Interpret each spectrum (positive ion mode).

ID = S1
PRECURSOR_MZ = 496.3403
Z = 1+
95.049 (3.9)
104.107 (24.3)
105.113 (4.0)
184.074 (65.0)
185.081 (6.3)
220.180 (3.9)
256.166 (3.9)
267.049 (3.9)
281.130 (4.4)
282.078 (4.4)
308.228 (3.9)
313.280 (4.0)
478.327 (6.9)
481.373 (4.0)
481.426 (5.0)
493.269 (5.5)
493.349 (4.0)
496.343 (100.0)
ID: Fragment formulas: 478.327 C24H49NO6P+, 256.166 C10H27NO4P+, 185.081 C9H13O4+, 104.107 C5H14NO+, 95.049 C6H7O+. [M+H]+ of LPC 16:0, C24H50NO7P (rule-based lipid annotation). Observed at 353 s.

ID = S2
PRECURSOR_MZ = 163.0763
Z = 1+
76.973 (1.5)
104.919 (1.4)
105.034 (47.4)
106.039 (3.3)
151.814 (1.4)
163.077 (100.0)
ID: Composition C10H11O2+; not identified further. (p = 1.00). Observed at 364 s.
Structure candidates, most likely first: Allyl benzoate, C=CCOC(=O)c1ccccc1 as [M+H]+ (0.37); Benzoylacetone, CC(=O)CC(=O)c1ccccc1 as [M+H]+ (0.11); 3-hydroxypropyl benzoate, O=C(OCCCO)c1ccccc1 as [M+H-H2O]+ (0.06); something else (0.46)

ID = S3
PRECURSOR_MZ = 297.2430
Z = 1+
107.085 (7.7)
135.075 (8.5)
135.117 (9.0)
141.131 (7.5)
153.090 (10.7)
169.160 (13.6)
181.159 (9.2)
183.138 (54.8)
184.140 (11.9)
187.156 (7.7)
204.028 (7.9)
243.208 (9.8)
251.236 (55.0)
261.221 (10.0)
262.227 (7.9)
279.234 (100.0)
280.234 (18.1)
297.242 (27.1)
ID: Peaks explained: 279.234 C18H31O2+, 251.236 C17H31O+, 183.138 C11H19O2+, 169.160 C11H21O+. Ion C18H33O3+, likely [M+H]+ of C18H32O3; structure open. (p = 0.78). Observed at 384 s.

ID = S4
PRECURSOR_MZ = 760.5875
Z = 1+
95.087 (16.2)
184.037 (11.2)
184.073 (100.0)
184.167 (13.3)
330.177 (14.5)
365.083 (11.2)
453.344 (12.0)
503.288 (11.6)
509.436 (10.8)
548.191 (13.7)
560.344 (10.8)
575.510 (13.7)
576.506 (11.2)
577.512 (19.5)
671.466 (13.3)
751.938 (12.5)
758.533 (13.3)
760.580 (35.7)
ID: Main product ions: 576.506 C33H71NO4P+, 509.436 C28H62O5P+, 184.073 C5H15NO4P+, 184.037 C4H11NO5P+, 95.087 C7H11+. Level 3: PC 34:1 | C42H82NO8P | [M+H]+. Observed at 483 s.

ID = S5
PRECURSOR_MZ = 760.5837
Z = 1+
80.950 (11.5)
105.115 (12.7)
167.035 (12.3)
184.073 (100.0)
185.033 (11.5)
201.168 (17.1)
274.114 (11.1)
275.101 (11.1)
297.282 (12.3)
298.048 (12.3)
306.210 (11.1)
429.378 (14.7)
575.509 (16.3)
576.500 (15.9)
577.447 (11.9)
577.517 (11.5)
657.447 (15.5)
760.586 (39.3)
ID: Fragment formulas: 576.500 C36H66NO4+, 575.509 C37H67O4+, 184.073 C5H15NO4P+, 167.035 C8H7O4+. Lipid: PC 34:1 (C42H82NO8P, [M+H]+). Observed at 498 s.

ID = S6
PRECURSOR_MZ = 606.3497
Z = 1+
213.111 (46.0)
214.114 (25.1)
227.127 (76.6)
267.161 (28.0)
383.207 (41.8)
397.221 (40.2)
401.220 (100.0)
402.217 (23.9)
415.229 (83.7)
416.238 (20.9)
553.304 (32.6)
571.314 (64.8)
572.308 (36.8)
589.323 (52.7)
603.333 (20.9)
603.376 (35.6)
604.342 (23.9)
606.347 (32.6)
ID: Fragment formulas: 415.229 C21H35O8+, 401.220 C20H33O8+, 227.127 C12H19O4+. Composition C29H52NO12+; not identified further. Class: Glycerolipids. (p = 0.98). Observed at 303 s.

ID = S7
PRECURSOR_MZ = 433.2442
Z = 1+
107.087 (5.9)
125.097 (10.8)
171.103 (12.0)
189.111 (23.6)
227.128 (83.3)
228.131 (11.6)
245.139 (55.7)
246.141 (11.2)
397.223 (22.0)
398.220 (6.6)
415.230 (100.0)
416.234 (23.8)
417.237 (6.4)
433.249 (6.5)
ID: Assigned ions: 415.230 C21H35O8+, 227.128 C12H19O4+. Ion formula probably C21H37O9+. Observed at 259 s.

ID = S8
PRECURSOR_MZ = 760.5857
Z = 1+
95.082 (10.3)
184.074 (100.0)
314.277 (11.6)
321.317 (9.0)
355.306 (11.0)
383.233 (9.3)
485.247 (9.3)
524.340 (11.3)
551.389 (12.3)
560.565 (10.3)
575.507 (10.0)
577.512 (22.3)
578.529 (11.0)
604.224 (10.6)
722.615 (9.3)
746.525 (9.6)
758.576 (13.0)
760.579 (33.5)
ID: Assigned ions: 575.507 C37H67O4+, 524.340 C25H51NO8P+, 321.317 C22H41O+. Fragments are those of a phosphatidylcholine. Mass fits PC 34:1, C42H82NO8P, as [M+H]+. Observed at 497 s.

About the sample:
Mass spectrometer: maXis
Method: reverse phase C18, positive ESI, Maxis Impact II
Run type: blank
Dataset: Lululemon clothes study
Repository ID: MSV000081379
